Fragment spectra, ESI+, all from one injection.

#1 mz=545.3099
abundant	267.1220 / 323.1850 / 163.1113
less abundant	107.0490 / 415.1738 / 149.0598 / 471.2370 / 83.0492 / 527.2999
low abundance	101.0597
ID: Ion formula C31H45O8+; adduct and structure open. Class: Benzene and substituted derivatives. Estimated probability 1.00. It comes off at 387 s.
Annotated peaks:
527.2999 = C31H43O7+ loss of H2O
471.2370 = C27H35O7+ loss of C4H10O
415.1738 = C23H27O7+
323.1850 = C18H27O5+
267.1220 = C14H19O5+
163.1113 = C11H15O+
149.0598 = C9H9O2+
107.0490 = C7H7O+
101.0597 = C5H9O2+
83.0492 = C5H7O+

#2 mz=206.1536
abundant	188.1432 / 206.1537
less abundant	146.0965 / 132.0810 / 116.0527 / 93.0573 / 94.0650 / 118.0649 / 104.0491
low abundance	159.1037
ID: C13H20NO+; most likely C13H19NO as [M+H]+. No structure assigned. Estimated probability 0.97. It comes off at 279 s.
Annotated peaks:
206.1537 = precursor
188.1432 = C13H18N+ loss of H2O
146.0965 = C10H12N+ loss of C3H8O
132.0810 = C9H10N+ loss of C4H10O
118.0649 = C8H8N+ loss of C5H12O
104.0491 = C7H6N+
94.0650 = C6H8N+
93.0573 = C6H7N+•

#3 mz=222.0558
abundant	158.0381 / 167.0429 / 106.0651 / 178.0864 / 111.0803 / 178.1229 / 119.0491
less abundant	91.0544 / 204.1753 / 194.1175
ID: C9H13NNaO2S+; most likely C9H13NO2S as [M+Na]+. No structure assigned. Class: Benzene and substituted derivatives. This ion alone may not settle the call. Estimated probability 0.93. It comes off at 197 s.
Annotated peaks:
119.0491 = C8H7O+
111.0803 = C7H11O+
106.0651 = C7H8N+
91.0544 = C7H7+

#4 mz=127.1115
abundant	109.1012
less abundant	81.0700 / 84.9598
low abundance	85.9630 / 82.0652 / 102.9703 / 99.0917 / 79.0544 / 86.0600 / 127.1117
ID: Ion formula C8H15O+; adduct and structure open. Estimated probability 0.99. It comes off at 186 s.
Annotated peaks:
127.1117 = precursor
109.1012 = C8H13+ loss of H2O
81.0700 = C6H9+ loss of C2H6O

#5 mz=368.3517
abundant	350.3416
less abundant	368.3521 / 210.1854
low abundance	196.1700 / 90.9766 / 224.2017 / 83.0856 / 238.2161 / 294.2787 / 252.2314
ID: C23H46NO2+; most likely C23H45NO2 as [M+H]+. No structure assigned. Estimated probability 0.87. It comes off at 420 s.
Annotated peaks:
368.3521 = precursor
350.3416 = C23H44NO+ loss of H2O
294.2787 = C19H36NO+ loss of C4H10O
238.2161 = C15H28NO+
224.2017 = C14H26NO+
210.1854 = C13H24NO+
196.1700 = C12H22NO+
83.0856 = C6H11+

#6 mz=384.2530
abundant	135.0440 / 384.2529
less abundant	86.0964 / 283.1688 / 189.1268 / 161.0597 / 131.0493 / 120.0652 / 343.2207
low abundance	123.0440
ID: C24H33NO3, [M+H]+: guineensine or an isomer (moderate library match). C(=O)(C=CC=CCCCCCCC=Cc1ccc2c(c1)OCO2)NCC(C)C Branching and double-bond position are not determined by this spectrum. It comes off at 356 s.
Annotated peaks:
384.2529 = precursor
283.1688 = C19H23O2+
161.0597 = C10H9O2+
135.0440 = C8H7O2+
131.0493 = C9H7O+
123.0440 = C7H7O2+
86.0964 = C5H12N+

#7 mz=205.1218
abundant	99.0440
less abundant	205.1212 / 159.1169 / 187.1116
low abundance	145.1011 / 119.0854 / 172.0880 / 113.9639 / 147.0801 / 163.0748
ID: Ion formula C13H17O2+; adduct and structure open. Estimated probability 1.00. It comes off at 232 s.
Annotated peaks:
205.1212 = precursor
187.1116 = C13H15O+ loss of H2O
159.1169 = C12H15+ loss of CH2O2
145.1011 = C11H13+ loss of C2H4O2
99.0440 = C5H7O2+

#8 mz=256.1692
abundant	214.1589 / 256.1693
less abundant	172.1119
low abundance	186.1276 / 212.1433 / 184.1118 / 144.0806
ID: Ion formula C17H22NO+; adduct and structure open. Estimated probability 0.99. It comes off at 318 s.
Annotated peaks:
256.1693 = precursor
214.1589 = C15H20N+ loss of C2H2O
212.1433 = C15H18N+ loss of C2H4O
186.1276 = C13H16N+ loss of C4H6O
172.1119 = C12H14N+ loss of C5H8O

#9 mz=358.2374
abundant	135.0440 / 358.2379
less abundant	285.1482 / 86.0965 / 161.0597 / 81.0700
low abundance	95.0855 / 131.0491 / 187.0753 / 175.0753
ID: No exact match. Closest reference: guineensine, CC(C)CNC(=O)C=CC=CCCCCCCC=Cc1ccc2c(c1)OCO2 ([M+H]+ 384.2533), shifted by -26.0157 (-C2H2). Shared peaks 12, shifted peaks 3. Formula C22H31NO3, [M+H]+. Reads as C2H2 fewer. The scaffold is a hypothesis. It comes off at 334 s.
Annotated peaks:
358.2379 = precursor
285.1482 = C18H21O3+ loss of C4H11N
187.0753 = C12H11O2+
175.0753 = C11H11O2+
161.0597 = C10H9O2+
135.0440 = C8H7O2+
131.0491 = C9H7O+
95.0855 = C7H11+
86.0965 = C5H12N+
81.0700 = C6H9+

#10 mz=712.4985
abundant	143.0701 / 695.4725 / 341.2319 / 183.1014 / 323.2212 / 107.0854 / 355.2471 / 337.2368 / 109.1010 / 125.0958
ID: C39H70NO10+; most likely C39H66O10 as [M+NH4]+. No structure assigned. Estimated probability 0.95. It comes off at 437 s.
Annotated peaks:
695.4725 = C39H67O10+ loss of NH3
355.2471 = C20H35O5+
341.2319 = C19H33O5+
337.2368 = C20H33O4+
323.2212 = C19H31O4+
183.1014 = C10H15O3+
143.0701 = C7H11O3+
125.0958 = C8H13O+
109.1010 = C8H13+
107.0854 = C8H11+

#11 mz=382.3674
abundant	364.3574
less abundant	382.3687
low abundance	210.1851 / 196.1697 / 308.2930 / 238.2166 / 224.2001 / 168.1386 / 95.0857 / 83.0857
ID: C24H48NO2+; most likely C24H47NO2 as [M+H]+. No structure assigned. Estimated probability 0.91. It comes off at 434 s.
Annotated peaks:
382.3687 = precursor
364.3574 = C24H46NO+ loss of H2O
210.1851 = C13H24NO+
196.1697 = C12H22NO+
Possible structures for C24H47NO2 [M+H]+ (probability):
N-cyclohexyl-12-hydroxyoctadecanamide, CCCCCCC(O)CCCCCCCCCCC(=O)NC1CCCCC1 (0.39)
N-(6-hydroxyhexyl)octadec-9-enamide, CCCCCCCCC=CCCCCCCCC(=O)NCCCCCCO (0.04)
something else (0.57)

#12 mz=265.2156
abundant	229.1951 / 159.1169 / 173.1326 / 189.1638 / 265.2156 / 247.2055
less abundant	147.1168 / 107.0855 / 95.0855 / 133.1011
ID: Ion formula C17H29O2+; adduct and structure open. Estimated probability 0.99. It comes off at 299 s.
Annotated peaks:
265.2156 = precursor
247.2055 = C17H27O+ loss of H2O
229.1951 = C17H25+ loss of 2 H2O
189.1638 = C14H21+ loss of C3H8O2
147.1168 = C11H15+
133.1011 = C10H13+
107.0855 = C8H11+
95.0855 = C7H11+

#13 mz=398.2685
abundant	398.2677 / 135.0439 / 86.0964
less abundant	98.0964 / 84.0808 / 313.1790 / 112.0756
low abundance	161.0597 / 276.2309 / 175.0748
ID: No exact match. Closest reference: Piperolein B, O=C(CCCCCCC=Cc1ccc2c(c1)OCO2)N1CCCCC1 ([M+H]+ 344.2220), shifted by +54.0470 (+C4H6). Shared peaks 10, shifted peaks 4. Likely C25H35NO3, observed as [M+H]+. Treat the relationship as a lead only. It comes off at 379 s.
Annotated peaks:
398.2677 = precursor
313.1790 = C20H25O3+ loss of C5H11N
276.2309 = C18H30NO+
175.0748 = C11H11O2+
161.0597 = C10H9O2+
135.0439 = C8H7O2+
112.0756 = C6H10NO+
98.0964 = C6H12N+
86.0964 = C5H12N+
84.0808 = C5H10N+

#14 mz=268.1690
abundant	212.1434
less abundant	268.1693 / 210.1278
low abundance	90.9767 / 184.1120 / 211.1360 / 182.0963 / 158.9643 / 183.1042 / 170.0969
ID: Ion formula C18H22NO+; adduct and structure open. Estimated probability 1.00. It comes off at 333 s.
Annotated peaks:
268.1693 = precursor
212.1434 = C15H18N+ loss of C3H4O
210.1278 = C15H16N+ loss of C3H6O
184.1120 = C13H14N+ loss of C5H8O

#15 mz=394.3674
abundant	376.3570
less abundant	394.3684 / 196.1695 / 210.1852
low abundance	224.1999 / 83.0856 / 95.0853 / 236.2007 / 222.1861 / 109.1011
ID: Ion formula C25H48NO2+; adduct and structure open. Estimated probability 0.99. It comes off at 425 s.
Annotated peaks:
394.3684 = precursor
376.3570 = C25H46NO+ loss of H2O
236.2007 = C15H26NO+
224.1999 = C14H26NO+
222.1861 = C14H24NO+
210.1852 = C13H24NO+
196.1695 = C12H22NO+
109.1011 = C8H13+
95.0853 = C7H11+
83.0856 = C6H11+

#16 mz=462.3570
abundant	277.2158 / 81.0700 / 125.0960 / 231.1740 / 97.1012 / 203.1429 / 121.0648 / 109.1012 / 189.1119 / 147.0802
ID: Ion C28H48NO4+; neutral C28H47NO4, RDBE 6; structure open. It comes off at 406 s.
Annotated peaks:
277.2158 = C18H29O2+
231.1740 = C16H23O+
203.1429 = C14H19O+
189.1119 = C9H17O4+
147.0802 = C10H11O+
125.0960 = C8H13O+
121.0648 = C8H9O+
109.1012 = C8H13+
97.1012 = C7H13+
81.0700 = C6H9+

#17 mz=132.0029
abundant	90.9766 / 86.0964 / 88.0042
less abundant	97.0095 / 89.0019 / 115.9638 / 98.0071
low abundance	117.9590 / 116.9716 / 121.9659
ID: Unknown. It comes off at 400 s.

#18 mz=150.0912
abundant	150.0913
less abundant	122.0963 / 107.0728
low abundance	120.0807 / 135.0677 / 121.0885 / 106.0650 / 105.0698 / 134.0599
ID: C9H11NO, seen as [M+H]+. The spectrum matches 4-(Dimethylamino)benzaldehyde, CN(C)c1ccc(C=O)cc1 (MSI level 2). Could also be N-(2,4-Dimethylphenyl)formamide (Cc1ccc(NC=O)c(C)c1). It comes off at 181 s.
Annotated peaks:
150.0913 = precursor
135.0677 = C8H9NO+•
134.0599 = C8H8NO+ loss of CH4
122.0963 = C8H12N+ loss of CO
120.0807 = C8H10N+ loss of CH2O
107.0728 = C7H9N+•
106.0650 = C7H8N+ loss of C2H4O

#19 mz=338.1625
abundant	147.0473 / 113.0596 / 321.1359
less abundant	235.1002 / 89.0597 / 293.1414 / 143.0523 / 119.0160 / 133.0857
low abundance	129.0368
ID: Ion formula C14H28NO6S+; adduct and structure open. Estimated probability 0.92. It comes off at 219 s.
Annotated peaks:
321.1359 = C14H25O6S+ loss of NH3
293.1414 = C13H25O5S+ loss of CH3NO
235.1002 = C10H19O4S+
147.0473 = C6H11O2S+
143.0523 = C7H11OS+
133.0857 = C6H13O3+
129.0368 = C6H9OS+
119.0160 = C4H7O2S+
113.0596 = C6H9O2+
89.0597 = C4H9O2+

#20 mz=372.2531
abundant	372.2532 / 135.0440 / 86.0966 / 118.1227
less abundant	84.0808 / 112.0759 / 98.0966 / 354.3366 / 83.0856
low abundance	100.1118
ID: C23H34NO3+; most likely C23H33NO3 as [M+H]+. No structure assigned. Class: Benzodioxoles. Estimated probability 0.93. It comes off at 358 s.
Annotated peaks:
372.2532 = precursor
135.0440 = C8H7O2+
118.1227 = C6H16NO+
112.0759 = C6H10NO+
100.1118 = C6H14N+
98.0966 = C6H12N+
86.0966 = C5H12N+
84.0808 = C5H10N+
83.0856 = C6H11+
Possible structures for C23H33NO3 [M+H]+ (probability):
11-(1,3-benzodioxol-5-yl)-1-piperidin-1-ylundec-10-en-1-one, O=C(CCCCCCCCC=Cc1ccc2c(c1)OCO2)N1CCCCC1 (in silico) (0.16)
something else (0.84)

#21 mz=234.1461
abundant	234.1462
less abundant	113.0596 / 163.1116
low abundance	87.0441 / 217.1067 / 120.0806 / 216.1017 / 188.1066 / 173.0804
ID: Ion formula C12H21NNaO2+; adduct and structure open. This ion alone may not settle the call. Estimated probability 0.98. It comes off at 178 s.
Annotated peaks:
234.1462 = precursor
163.1116 = C11H15O+ loss of CH6NNaO
120.0806 = C8H10N+
113.0596 = C6H9O2+
87.0441 = C4H7O2+

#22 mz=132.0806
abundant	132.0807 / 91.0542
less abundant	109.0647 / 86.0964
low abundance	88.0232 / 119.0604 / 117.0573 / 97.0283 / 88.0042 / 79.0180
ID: Ion formula C9H10N+; adduct and structure open. Estimated probability 0.99. It comes off at 196 s.
Annotated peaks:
132.0807 = precursor
91.0542 = C7H7+ loss of C2H3N

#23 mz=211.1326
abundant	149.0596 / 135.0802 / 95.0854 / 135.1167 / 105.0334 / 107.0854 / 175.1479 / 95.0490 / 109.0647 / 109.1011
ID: The ion is best explained as C12H19O3+. It comes off at 180 s.
Annotated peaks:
149.0596 = C9H9O2+ loss of C3H10O
135.1167 = C10H15+ loss of C2H4O3
135.0802 = C9H11O+ loss of C3H8O2
109.1011 = C8H13+
109.0647 = C7H9O+
107.0854 = C8H11+
105.0334 = C7H5O+
95.0854 = C7H11+
95.0490 = C6H7O+

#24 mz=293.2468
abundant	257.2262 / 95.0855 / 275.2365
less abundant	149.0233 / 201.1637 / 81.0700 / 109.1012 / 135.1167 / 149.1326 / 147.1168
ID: C19H33O2+; most likely C19H32O2 as [M+H]+. No structure assigned. Estimated probability 0.87. It comes off at 344 s.
Annotated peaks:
275.2365 = C19H31O+ loss of H2O
257.2262 = C19H29+ loss of 2 H2O
149.1326 = C11H17+
147.1168 = C11H15+
135.1167 = C10H15+
109.1012 = C8H13+
95.0855 = C7H11+
81.0700 = C6H9+

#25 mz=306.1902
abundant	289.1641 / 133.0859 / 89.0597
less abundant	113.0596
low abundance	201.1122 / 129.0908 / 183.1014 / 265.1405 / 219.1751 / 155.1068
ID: Best ion formula, uncertain: C14H28NO6+. Estimated probability 0.80. It comes off at 200 s.
Annotated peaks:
289.1641 = C14H25O6+ loss of NH3
133.0859 = C6H13O3+
113.0596 = C6H9O2+
89.0597 = C4H9O2+

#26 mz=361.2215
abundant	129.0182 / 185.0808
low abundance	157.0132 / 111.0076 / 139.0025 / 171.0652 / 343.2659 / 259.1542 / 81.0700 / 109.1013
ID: [M+H]+ of Tributyl citrate (C18H32O7); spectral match. C(=O)(CC(O)(CC(=O)OCCCC)C(=O)OCCCC)OCCCC Stereochemistry is not determined. It comes off at 330 s.
Annotated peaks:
185.0808 = C9H13O4+
157.0132 = C6H5O5+
129.0182 = C5H5O4+
111.0076 = C5H3O3+

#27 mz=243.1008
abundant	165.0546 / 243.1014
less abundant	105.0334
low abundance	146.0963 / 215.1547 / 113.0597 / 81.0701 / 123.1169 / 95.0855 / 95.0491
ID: Ion formula C15H15O3+; adduct and structure open. Estimated probability 1.00. It comes off at 258 s.
Annotated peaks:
243.1014 = precursor
165.0546 = C9H9O3+ loss of C6H6
105.0334 = C7H5O+

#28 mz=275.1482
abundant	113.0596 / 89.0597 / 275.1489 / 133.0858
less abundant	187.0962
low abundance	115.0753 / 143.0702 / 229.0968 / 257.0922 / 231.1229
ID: Ion formula C13H23O6+; adduct and structure open. Estimated probability 0.94. It comes off at 175 s.
Annotated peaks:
275.1489 = precursor
187.0962 = C9H15O4+ loss of C4H8O2
143.0702 = C7H11O3+
133.0858 = C6H13O3+
115.0753 = C6H11O2+
113.0596 = C6H9O2+
89.0597 = C4H9O2+

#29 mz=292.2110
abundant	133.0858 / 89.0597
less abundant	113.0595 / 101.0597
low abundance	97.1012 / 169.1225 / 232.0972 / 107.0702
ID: Best ion formula, uncertain: C14H30NO5+. Estimated probability 0.66. It comes off at 216 s.
Annotated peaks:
133.0858 = C6H13O3+
113.0595 = C6H9O2+
101.0597 = C5H9O2+
97.1012 = C7H13+
89.0597 = C4H9O2+

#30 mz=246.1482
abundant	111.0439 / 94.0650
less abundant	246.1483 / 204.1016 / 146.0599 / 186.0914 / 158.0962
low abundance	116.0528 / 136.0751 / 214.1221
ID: C15H20NO2+; most likely C15H19NO2 as [M+H]+. No structure assigned. Estimated probability 0.82. It comes off at 268 s.
Annotated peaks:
246.1483 = precursor
204.1016 = C12H14NO2+ loss of C3H6
186.0914 = C12H12NO+ loss of C3H8O
158.0962 = C11H12N+ loss of C4H8O2
146.0599 = C9H8NO+
111.0439 = C6H7O2+
94.0650 = C6H8N+

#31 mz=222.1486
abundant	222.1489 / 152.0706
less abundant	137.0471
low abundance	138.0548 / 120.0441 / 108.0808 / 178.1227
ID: Ion formula C13H20NO2+; adduct and structure open. Estimated probability 1.00. It comes off at 294 s.
Annotated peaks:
222.1489 = precursor
152.0706 = C8H10NO2+ loss of C5H10
137.0471 = C7H7NO2+•

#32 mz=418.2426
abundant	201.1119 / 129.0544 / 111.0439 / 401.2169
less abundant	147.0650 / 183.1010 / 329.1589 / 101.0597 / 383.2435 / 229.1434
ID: Ion formula C20H36NO8+; adduct and structure open. Estimated probability 1.00. It comes off at 262 s.
Annotated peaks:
401.2169 = C20H33O8+ loss of NH3
329.1589 = C16H25O7+ loss of C4H11NO
229.1434 = C12H21O4+
201.1119 = C10H17O4+
183.1010 = C10H15O3+
147.0650 = C6H11O4+
129.0544 = C6H9O3+
111.0439 = C6H7O2+
101.0597 = C5H9O2+

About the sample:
Species: Homo sapiens
MS platform: Q Exactive
Study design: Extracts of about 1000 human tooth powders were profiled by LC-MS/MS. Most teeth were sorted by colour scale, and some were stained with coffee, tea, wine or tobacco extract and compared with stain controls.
Clinical group: no disease reported
Material: tooth powder
Extract: methanol-water (1:1)
Method: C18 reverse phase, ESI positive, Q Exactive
Study: phase2 1000 teeth
